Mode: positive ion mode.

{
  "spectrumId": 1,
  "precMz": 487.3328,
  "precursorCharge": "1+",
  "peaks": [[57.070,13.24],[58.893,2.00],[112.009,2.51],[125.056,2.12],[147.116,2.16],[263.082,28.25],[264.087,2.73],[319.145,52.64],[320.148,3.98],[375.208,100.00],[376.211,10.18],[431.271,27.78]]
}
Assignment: Likely formula C30H47O3P ([M+H]+, ion C30H48O3P+). Likely class: Benzene and substituted derivatives. Confidence 0.97. Retention 9.2 min.
Structure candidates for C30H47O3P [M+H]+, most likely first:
- CCP(=O)(Oc1ccc(C(C)(C)C)cc1C(C)(C)C)Oc1ccc(C(C)(C)C)cc1C(C)(C)C (in silico) 8%
- bis(2,4-ditert-butyl-6-methylphenyl) hydrogen phosphite, Cc1cc(C(C)(C)C)cc(C(C)(C)C)c1OP(O)Oc1c(C)cc(C(C)(C)C)cc1C(C)(C)C 6%
- bis(2,4-ditert-butylphenyl) ethyl phosphite, CCOP(Oc1ccc(C(C)(C)C)cc1C(C)(C)C)Oc1ccc(C(C)(C)C)cc1C(C)(C)C 4%
- bis(2,6-ditert-butyl-4-methylphenyl) hydrogen phosphite, Cc1cc(C(C)(C)C)c(OP(O)Oc2c(C(C)(C)C)cc(C)cc2C(C)(C)C)c(C(C)(C)C)c1 4%
- not listed 78%
Fragment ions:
- m/z 57.070 C4H9+
- m/z 263.082 C14H16O3P+
- m/z 319.145 C18H24O3P+
- m/z 375.208 C22H32O3P+
- m/z 431.271 C26H40O3P+

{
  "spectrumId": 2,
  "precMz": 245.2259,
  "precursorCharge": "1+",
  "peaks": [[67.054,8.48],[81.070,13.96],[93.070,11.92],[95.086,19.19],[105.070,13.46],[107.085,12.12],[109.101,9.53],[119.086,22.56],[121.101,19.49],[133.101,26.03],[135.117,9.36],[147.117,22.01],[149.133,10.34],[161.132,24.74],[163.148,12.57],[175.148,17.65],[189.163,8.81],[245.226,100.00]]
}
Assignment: Ion formula C18H29+; adduct and structure open. Confidence 1.00. Retention 8.9 min.
Fragment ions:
- m/z 67.054 C5H7+
- m/z 81.070 C6H9+
- m/z 93.070 C7H9+
- m/z 95.086 C7H11+
- m/z 105.070 C8H9+
- m/z 107.085 C8H11+
- m/z 109.101 C8H13+
- m/z 119.086 C9H11+
- m/z 121.101 C9H13+
- m/z 133.101 C10H13+
- m/z 135.117 C10H15+
- m/z 147.117 C11H15+
- m/z 149.133 C11H17+
- m/z 161.132 C12H17+
- m/z 163.148 C12H19+
- m/z 175.148 C13H19+
- m/z 189.163 C14H21+
- m/z 245.226 precursor

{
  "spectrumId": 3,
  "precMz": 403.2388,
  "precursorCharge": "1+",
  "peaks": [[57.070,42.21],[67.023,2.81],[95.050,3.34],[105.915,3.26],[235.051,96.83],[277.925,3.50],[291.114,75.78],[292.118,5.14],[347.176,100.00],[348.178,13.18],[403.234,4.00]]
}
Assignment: Likely formula C24H35O3P ([M+H]+, ion C24H36O3P+). Likely class: Benzene and substituted derivatives. Confidence 0.97. Retention 9.1 min.
Structure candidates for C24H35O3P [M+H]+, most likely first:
- CC(C)(C)c1ccc(OP(O)Oc2ccc(C(C)(C)C)cc2C(C)(C)C)cc1 12%
- CC(C)(C)c1ccc(OP(O)Oc2ccccc2C(C)(C)C)c(C(C)(C)C)c1 9%
- CCCCOP(Oc1ccc(C(C)(C)C)cc1)Oc1ccc(C(C)(C)C)cc1 (in silico) 4%
- not listed 75%
Fragment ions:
- m/z 57.070 C4H9+
- m/z 235.051 C12H12O3P+
- m/z 291.114 C16H20O3P+
- m/z 347.176 C20H28O3P+

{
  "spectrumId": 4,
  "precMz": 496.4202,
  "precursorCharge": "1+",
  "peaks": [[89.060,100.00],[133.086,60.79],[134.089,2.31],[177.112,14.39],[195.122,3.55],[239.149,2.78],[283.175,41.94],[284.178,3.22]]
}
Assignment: Likely formula C26H54O7 ([M+NH4]+, ion C26H58NO7+). Likely class: Organooxygen compounds. Confidence 0.92. Retention 7.8 min.
Structure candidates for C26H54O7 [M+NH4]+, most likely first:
- 3,6,9,12,15,18-Hexaoxadotriacontan-1-ol, CCCCCCCCCCCCCCOCCOCCOCCOCCOCCOCCO 30%
- CCCCCCCCCCCCC(C)OCCOCCOCCOCCOCCOCCO (in silico) 7%
- not listed 63%
Fragment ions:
- m/z 283.175 C12H27O7+

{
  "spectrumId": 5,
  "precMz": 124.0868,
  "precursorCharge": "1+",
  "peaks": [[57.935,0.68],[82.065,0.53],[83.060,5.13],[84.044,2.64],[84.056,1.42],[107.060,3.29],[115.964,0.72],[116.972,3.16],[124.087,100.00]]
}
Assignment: Ion formula C6H10N3+; adduct and structure open. Likely class: Diazines. Confidence 1.00. Retention 9.4 min.
Fragment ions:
- m/z 82.065 C5H8N+
- m/z 83.060 C4H7N2+
- m/z 84.056 C3H6N3+
- m/z 107.060 C6H7N2+
- m/z 124.087 precursor

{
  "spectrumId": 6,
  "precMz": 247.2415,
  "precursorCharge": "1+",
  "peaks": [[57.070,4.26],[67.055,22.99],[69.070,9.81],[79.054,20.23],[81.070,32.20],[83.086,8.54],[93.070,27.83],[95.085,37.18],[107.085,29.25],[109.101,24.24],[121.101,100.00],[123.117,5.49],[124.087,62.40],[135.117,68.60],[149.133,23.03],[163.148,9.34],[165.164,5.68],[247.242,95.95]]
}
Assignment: Ion formula C18H31+; adduct and structure open. Confidence 1.00. Retention 7.8 min.
Fragment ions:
- m/z 57.070 C4H9+
- m/z 67.055 C5H7+
- m/z 69.070 C5H9+
- m/z 79.054 C6H7+
- m/z 81.070 C6H9+
- m/z 83.086 C6H11+
- m/z 93.070 C7H9+
- m/z 95.085 C7H11+
- m/z 107.085 C8H11+
- m/z 109.101 C8H13+
- m/z 121.101 C9H13+
- m/z 123.117 C9H15+
- m/z 135.117 C10H15+
- m/z 149.133 C11H17+
- m/z 163.148 C12H19+
- m/z 165.164 C12H21+
- m/z 247.242 precursor

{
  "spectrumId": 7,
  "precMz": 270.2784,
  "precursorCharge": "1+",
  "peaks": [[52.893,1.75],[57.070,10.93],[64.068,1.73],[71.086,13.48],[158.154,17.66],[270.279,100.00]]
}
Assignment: Likely formula C17H35NO ([M+H]+, ion C17H36NO+). Confidence 0.97. Retention 7.9 min.
Structure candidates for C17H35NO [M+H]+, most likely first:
- N,N-bis(2-ethylhexyl)formamide, CCCCC(CC)CN(C=O)CC(CC)CCCC 28%
- N,N-dioctylformamide, CCCCCCCCN(C=O)CCCCCCCC 6%
- N-octylnonanamide, CCCCCCCCNC(=O)CCCCCCCC 4%
- not listed 62%
Fragment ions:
- m/z 57.070 C4H9+
- m/z 71.086 C5H11+
- m/z 158.154 C9H20NO+
- m/z 270.279 precursor

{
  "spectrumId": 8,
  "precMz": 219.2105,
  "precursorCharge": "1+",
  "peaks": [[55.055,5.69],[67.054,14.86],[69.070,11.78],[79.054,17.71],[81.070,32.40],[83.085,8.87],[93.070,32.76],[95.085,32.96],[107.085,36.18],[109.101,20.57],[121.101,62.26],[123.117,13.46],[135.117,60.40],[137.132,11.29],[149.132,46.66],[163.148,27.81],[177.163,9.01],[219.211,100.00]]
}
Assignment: Ion formula C16H27+; adduct and structure open. Confidence 1.00. Retention 7.7 min.
Fragment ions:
- m/z 55.055 C4H7+
- m/z 67.054 C5H7+
- m/z 69.070 C5H9+
- m/z 79.054 C6H7+
- m/z 81.070 C6H9+
- m/z 83.085 C6H11+
- m/z 93.070 C7H9+
- m/z 95.085 C7H11+
- m/z 107.085 C8H11+
- m/z 109.101 C8H13+
- m/z 121.101 C9H13+
- m/z 123.117 C9H15+
- m/z 135.117 C10H15+
- m/z 137.132 C10H17+
- m/z 149.132 C11H17+
- m/z 163.148 C12H19+
- m/z 177.163 C13H21+
- m/z 219.211 precursor

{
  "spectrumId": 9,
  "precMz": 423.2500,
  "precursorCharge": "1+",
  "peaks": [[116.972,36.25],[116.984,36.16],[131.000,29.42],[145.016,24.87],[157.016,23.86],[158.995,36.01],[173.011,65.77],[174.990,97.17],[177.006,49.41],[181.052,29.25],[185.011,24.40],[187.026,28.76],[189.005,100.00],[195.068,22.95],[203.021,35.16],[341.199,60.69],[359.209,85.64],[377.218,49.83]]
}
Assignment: No confident match or formula. Retention 8.8 min.

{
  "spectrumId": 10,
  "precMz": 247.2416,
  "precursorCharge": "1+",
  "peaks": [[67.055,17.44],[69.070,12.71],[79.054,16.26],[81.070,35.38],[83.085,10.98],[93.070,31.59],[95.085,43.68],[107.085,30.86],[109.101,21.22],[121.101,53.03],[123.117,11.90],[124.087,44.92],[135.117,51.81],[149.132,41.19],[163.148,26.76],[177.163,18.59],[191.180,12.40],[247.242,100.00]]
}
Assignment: Ion formula C18H31+; adduct and structure open. Confidence 1.00. Retention 8.3 min.
Fragment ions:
- m/z 67.055 C5H7+
- m/z 69.070 C5H9+
- m/z 79.054 C6H7+
- m/z 81.070 C6H9+
- m/z 83.085 C6H11+
- m/z 93.070 C7H9+
- m/z 95.085 C7H11+
- m/z 107.085 C8H11+
- m/z 109.101 C8H13+
- m/z 121.101 C9H13+
- m/z 123.117 C9H15+
- m/z 135.117 C10H15+
- m/z 149.132 C11H17+
- m/z 163.148 C12H19+
- m/z 177.163 C13H21+
- m/z 191.180 C14H23+
- m/z 247.242 precursor

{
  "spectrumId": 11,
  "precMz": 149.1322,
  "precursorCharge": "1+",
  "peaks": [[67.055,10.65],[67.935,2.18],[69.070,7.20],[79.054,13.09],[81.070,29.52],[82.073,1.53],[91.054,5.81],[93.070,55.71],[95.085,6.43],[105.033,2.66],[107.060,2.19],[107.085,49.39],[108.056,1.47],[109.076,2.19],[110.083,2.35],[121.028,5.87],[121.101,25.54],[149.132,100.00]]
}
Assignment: Ion formula C11H17+; adduct and structure open. Confidence 1.00. Retention 8.4 min.
Fragment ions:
- m/z 67.055 C5H7+
- m/z 69.070 C5H9+
- m/z 79.054 C6H7+
- m/z 81.070 C6H9+
- m/z 91.054 C7H7+
- m/z 93.070 C7H9+
- m/z 95.085 C7H11+
- m/z 107.085 C8H11+
- m/z 121.101 C9H13+
- m/z 149.132 precursor

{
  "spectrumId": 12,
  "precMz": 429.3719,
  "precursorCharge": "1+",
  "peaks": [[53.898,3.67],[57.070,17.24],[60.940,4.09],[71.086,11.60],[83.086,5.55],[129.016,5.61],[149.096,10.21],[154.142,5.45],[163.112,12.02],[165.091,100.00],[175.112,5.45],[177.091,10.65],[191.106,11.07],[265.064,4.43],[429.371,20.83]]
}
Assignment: Ion formula probably C29H49O2+. Likely class: Prenol lipids. Confidence 0.81. Retention 9.6 min.
Fragment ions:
- m/z 57.070 C4H9+
- m/z 71.086 C5H11+
- m/z 83.086 C6H11+
- m/z 149.096 C10H13O+
- m/z 163.112 C11H15O+
- m/z 165.091 C10H13O2+
- m/z 175.112 C12H15O+
- m/z 177.091 C11H13O2+
- m/z 191.106 C12H15O2+
- m/z 429.371 precursor

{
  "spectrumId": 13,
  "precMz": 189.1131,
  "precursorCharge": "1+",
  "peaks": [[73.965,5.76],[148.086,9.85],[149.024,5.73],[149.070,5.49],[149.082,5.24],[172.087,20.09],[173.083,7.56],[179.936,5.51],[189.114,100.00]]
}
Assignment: Ion formula C10H13N4+; adduct and structure open. Confidence 0.99. Retention 8.8 min.
Fragment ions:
- m/z 148.086 C8H10N3+
- m/z 149.082 C7H9N4+
- m/z 172.087 C10H10N3+
- m/z 173.083 C9H9N4+
- m/z 189.114 precursor

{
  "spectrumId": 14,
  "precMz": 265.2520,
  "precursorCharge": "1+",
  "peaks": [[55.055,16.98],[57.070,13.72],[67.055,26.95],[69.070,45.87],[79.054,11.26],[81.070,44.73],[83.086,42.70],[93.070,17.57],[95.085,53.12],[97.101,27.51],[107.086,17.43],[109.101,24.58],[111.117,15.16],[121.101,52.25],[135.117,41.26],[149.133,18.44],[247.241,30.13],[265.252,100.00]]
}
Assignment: Ion formula C18H33O+; adduct and structure open. Likely class: Fatty Acyls. Confidence 1.00. Retention 7.8 min.
Fragment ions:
- m/z 55.055 C4H7+
- m/z 57.070 C4H9+
- m/z 67.055 C5H7+
- m/z 69.070 C5H9+
- m/z 79.054 C6H7+
- m/z 81.070 C6H9+
- m/z 83.086 C6H11+
- m/z 93.070 C7H9+
- m/z 95.085 C7H11+
- m/z 97.101 C7H13+
- m/z 107.086 C8H11+
- m/z 109.101 C8H13+
- m/z 111.117 C8H15+
- m/z 121.101 C9H13+
- m/z 135.117 C10H15+
- m/z 149.133 C11H17+
- m/z 247.241 C18H31+
- m/z 265.252 precursor

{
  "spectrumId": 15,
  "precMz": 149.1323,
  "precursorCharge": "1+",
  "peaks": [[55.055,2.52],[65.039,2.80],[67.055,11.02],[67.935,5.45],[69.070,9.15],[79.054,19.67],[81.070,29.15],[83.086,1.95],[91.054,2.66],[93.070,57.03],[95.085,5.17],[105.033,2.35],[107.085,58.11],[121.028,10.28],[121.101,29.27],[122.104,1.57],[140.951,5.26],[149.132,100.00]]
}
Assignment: Ion formula C11H17+; adduct and structure open. Confidence 1.00. Retention 7.7 min.
Fragment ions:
- m/z 55.055 C4H7+
- m/z 65.039 C5H5+
- m/z 67.055 C5H7+
- m/z 69.070 C5H9+
- m/z 79.054 C6H7+
- m/z 81.070 C6H9+
- m/z 91.054 C7H7+
- m/z 93.070 C7H9+
- m/z 95.085 C7H11+
- m/z 107.085 C8H11+
- m/z 121.101 C9H13+
- m/z 149.132 precursor

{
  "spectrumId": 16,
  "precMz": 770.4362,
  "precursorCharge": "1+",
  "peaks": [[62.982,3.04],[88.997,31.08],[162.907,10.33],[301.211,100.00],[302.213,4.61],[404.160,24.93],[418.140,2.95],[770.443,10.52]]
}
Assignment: No confident match or formula. Retention 7.8 min.

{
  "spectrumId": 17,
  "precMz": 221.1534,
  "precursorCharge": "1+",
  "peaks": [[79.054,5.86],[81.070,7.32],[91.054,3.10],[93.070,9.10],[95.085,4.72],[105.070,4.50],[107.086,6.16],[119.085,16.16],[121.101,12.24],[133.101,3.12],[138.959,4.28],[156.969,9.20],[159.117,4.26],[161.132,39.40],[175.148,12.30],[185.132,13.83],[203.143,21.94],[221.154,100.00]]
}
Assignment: Ion formula C14H21O2+; adduct and structure open. Confidence 1.00. Retention 7.8 min.
Fragment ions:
- m/z 79.054 C6H7+
- m/z 81.070 C6H9+
- m/z 91.054 C7H7+
- m/z 93.070 C7H9+
- m/z 95.085 C7H11+
- m/z 105.070 C8H9+
- m/z 107.086 C8H11+
- m/z 119.085 C9H11+
- m/z 121.101 C9H13+
- m/z 133.101 C10H13+
- m/z 159.117 C12H15+
- m/z 161.132 C12H17+
- m/z 175.148 C13H19+
- m/z 185.132 C14H17+
- m/z 203.143 C14H19O+
- m/z 221.154 precursor

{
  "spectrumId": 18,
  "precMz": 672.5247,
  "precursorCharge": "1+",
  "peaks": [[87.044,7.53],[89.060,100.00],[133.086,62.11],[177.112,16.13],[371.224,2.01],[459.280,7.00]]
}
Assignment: Likely formula C34H70O11 ([M+NH4]+, ion C34H74NO11+). Likely class: Organooxygen compounds. Confidence 0.92. Retention 7.7 min.
Structure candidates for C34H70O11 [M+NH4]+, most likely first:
- CCCCCCCCCCCCCCOCCOCCOCCOCCOCCOCCOCCOCCOCCOCCO 28%
- CCCCCCCCCCCCC(C)OCCOCCOCCOCCOCCOCCOCCOCCOCCOCCO (in silico) 5%
- not listed 67%
Fragment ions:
- m/z 87.044 C4H7O2+
- m/z 89.060 C4H9O2+
- m/z 133.086 C6H13O3+
- m/z 177.112 C8H17O4+
- m/z 459.280 C20H43O11+

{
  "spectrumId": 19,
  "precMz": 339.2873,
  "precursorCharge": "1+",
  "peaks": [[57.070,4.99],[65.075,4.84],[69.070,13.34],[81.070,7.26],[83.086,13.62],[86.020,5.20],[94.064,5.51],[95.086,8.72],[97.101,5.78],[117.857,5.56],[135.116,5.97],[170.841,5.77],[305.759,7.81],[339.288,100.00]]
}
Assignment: Ion formula C21H39O3+; adduct and structure open. Confidence 0.92. Retention 8.1 min.
Fragment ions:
- m/z 57.070 C4H9+
- m/z 69.070 C5H9+
- m/z 81.070 C6H9+
- m/z 83.086 C6H11+
- m/z 95.086 C7H11+
- m/z 97.101 C7H13+
- m/z 135.116 C10H15+
- m/z 339.288 precursor

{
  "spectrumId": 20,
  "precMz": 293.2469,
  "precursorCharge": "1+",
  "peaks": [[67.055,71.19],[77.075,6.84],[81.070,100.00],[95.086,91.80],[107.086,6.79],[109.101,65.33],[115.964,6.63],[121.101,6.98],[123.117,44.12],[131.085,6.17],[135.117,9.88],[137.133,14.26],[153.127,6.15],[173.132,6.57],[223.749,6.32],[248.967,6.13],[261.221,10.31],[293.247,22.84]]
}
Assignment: Ion formula C19H33O2+; adduct and structure open. Likely class: Fatty Acyls. Confidence 1.00. Retention 8.5 min.
Fragment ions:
- m/z 67.055 C5H7+
- m/z 81.070 C6H9+
- m/z 95.086 C7H11+
- m/z 107.086 C8H11+
- m/z 109.101 C8H13+
- m/z 121.101 C9H13+
- m/z 123.117 C9H15+
- m/z 131.085 C10H11+
- m/z 135.117 C10H15+
- m/z 137.133 C10H17+
- m/z 153.127 C10H17O+
- m/z 261.221 C18H29O+
- m/z 293.247 precursor

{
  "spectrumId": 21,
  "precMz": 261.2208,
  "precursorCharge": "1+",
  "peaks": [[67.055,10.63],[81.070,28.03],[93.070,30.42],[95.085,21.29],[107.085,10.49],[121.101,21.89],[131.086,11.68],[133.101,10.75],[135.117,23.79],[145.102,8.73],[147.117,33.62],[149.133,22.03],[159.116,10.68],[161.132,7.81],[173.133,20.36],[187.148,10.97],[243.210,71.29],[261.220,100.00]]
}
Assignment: Ion formula C18H29O+; adduct and structure open. Confidence 1.00. Retention 8.5 min.
Fragment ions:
- m/z 67.055 C5H7+
- m/z 81.070 C6H9+
- m/z 93.070 C7H9+
- m/z 95.085 C7H11+
- m/z 107.085 C8H11+
- m/z 121.101 C9H13+
- m/z 131.086 C10H11+
- m/z 133.101 C10H13+
- m/z 135.117 C10H15+
- m/z 145.102 C11H13+
- m/z 147.117 C11H15+
- m/z 149.133 C11H17+
- m/z 159.116 C12H15+
- m/z 161.132 C12H17+
- m/z 173.133 C13H17+
- m/z 187.148 C14H19+
- m/z 243.210 C18H27+
- m/z 261.220 precursor

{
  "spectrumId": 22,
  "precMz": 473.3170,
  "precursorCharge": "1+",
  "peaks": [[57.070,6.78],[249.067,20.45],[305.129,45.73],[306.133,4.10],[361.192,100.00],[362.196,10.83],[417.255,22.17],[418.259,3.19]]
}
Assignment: Likely formula C29H45O3P ([M+H]+, ion C29H46O3P+). Likely class: Benzene and substituted derivatives. Confidence 0.94. Retention 9.0 min.
Structure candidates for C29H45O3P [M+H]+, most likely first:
- CC(C)(C)c1ccc(OP(C)(=O)Oc2ccc(C(C)(C)C)cc2C(C)(C)C)c(C(C)(C)C)c1 25%
- bis(2,4-ditert-butylphenyl) methyl phosphite, COP(Oc1ccc(C(C)(C)C)cc1C(C)(C)C)Oc1ccc(C(C)(C)C)cc1C(C)(C)C 14%
- Cc1cc(C(C)(C)C)c(OP(O)Oc2ccc(C(C)(C)C)cc2C(C)(C)C)c(C(C)(C)C)c1 11%
- not listed 50%
Fragment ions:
- m/z 57.070 C4H9+
- m/z 249.067 C13H14O3P+
- m/z 305.129 C17H22O3P+
- m/z 361.192 C21H30O3P+
- m/z 417.255 C25H38O3P+

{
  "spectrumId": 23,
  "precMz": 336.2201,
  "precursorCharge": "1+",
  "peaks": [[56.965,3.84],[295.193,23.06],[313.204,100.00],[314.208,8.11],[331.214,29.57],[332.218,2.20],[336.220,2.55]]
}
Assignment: Unassigned. Retention 8.2 min.

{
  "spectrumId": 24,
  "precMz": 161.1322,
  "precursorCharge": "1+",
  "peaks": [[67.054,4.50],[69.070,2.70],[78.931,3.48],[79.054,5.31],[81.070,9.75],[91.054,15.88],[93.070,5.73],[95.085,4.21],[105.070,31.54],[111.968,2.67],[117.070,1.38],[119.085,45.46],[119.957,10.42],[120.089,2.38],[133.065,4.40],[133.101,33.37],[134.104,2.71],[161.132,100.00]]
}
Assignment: Ion formula C12H17+; adduct and structure open. Confidence 1.00. Retention 7.9 min.
Structure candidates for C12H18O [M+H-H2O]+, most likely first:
- CC1(C)C2CC=C(C3(O)CC3)C1C2 5%
- 2-ethenyl-6-ethylidenebicyclo[2.2.2]octan-2-ol, C=CC1(O)CC2CCC1C(=CC)C2 5%
- not listed 90%
Fragment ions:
- m/z 67.054 C5H7+
- m/z 69.070 C5H9+
- m/z 79.054 C6H7+
- m/z 81.070 C6H9+
- m/z 91.054 C7H7+
- m/z 93.070 C7H9+
- m/z 95.085 C7H11+
- m/z 105.070 C8H9+
- m/z 119.085 C9H11+
- m/z 133.101 C10H13+
- m/z 161.132 precursor

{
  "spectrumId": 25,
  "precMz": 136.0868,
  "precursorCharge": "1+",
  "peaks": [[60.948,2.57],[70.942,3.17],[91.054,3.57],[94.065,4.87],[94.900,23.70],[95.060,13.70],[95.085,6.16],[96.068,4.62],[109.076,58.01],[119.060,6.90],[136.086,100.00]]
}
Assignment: Ion formula C7H10N3+; adduct and structure open. Confidence 1.00. Retention 8.6 min.
Fragment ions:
- m/z 94.065 C6H8N+
- m/z 95.060 C5H7N2+
- m/z 109.076 C6H9N2+
- m/z 119.060 C7H7N2+
- m/z 136.086 precursor

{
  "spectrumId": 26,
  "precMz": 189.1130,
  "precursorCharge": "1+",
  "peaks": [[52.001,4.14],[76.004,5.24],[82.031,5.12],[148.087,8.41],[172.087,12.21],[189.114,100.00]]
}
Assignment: Ion formula C10H13N4+; adduct and structure open. Confidence 0.97. Retention 8.3 min.
Fragment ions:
- m/z 148.087 C8H10N3+
- m/z 172.087 C10H10N3+
- m/z 189.114 precursor

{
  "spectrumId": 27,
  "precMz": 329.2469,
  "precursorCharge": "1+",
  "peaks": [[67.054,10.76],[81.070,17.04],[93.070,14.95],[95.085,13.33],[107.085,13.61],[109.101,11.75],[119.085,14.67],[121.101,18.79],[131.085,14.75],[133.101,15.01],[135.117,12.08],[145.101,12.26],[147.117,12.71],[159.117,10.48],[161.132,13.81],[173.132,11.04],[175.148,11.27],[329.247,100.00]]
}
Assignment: Ion formula C22H33O2+; adduct and structure open. Likely class: Fatty Acyls. Confidence 1.00. Retention 7.7 min.
Fragment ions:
- m/z 67.054 C5H7+
- m/z 81.070 C6H9+
- m/z 93.070 C7H9+
- m/z 95.085 C7H11+
- m/z 107.085 C8H11+
- m/z 109.101 C8H13+
- m/z 119.085 C9H11+
- m/z 121.101 C9H13+
- m/z 131.085 C10H11+
- m/z 133.101 C10H13+
- m/z 135.117 C10H15+
- m/z 145.101 C11H13+
- m/z 147.117 C11H15+
- m/z 159.117 C12H15+
- m/z 161.132 C12H17+
- m/z 173.132 C13H17+
- m/z 175.148 C13H19+
- m/z 329.247 precursor

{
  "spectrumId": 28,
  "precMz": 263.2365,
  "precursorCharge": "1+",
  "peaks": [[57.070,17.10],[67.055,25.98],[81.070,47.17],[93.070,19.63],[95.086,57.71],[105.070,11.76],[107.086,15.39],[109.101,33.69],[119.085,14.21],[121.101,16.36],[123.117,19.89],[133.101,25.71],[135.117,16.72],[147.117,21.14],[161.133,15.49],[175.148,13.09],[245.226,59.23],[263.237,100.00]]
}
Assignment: Ion formula C18H31O+; adduct and structure open. Likely class: Fatty Acyls. Confidence 1.00. Retention 8.8 min.
Fragment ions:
- m/z 57.070 C4H9+
- m/z 67.055 C5H7+
- m/z 81.070 C6H9+
- m/z 93.070 C7H9+
- m/z 95.086 C7H11+
- m/z 105.070 C8H9+
- m/z 107.086 C8H11+
- m/z 109.101 C8H13+
- m/z 119.085 C9H11+
- m/z 121.101 C9H13+
- m/z 123.117 C9H15+
- m/z 133.101 C10H13+
- m/z 135.117 C10H15+
- m/z 147.117 C11H15+
- m/z 161.133 C12H17+
- m/z 175.148 C13H19+
- m/z 245.226 C18H29+
- m/z 263.237 precursor

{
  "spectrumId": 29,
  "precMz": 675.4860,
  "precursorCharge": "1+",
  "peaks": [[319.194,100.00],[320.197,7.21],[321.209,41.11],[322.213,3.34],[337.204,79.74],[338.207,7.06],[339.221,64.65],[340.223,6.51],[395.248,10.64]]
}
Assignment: No confident match or formula. Retention 7.9 min.

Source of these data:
Organism: Mus musculus
Instrument: Q Exactive
Study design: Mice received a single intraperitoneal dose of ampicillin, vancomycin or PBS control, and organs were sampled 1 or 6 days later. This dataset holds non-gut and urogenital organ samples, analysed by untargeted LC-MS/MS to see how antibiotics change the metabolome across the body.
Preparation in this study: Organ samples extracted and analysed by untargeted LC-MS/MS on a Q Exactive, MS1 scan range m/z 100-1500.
Run details: sex: female
Dataset: ABX 3D Mouse Plates 22-28
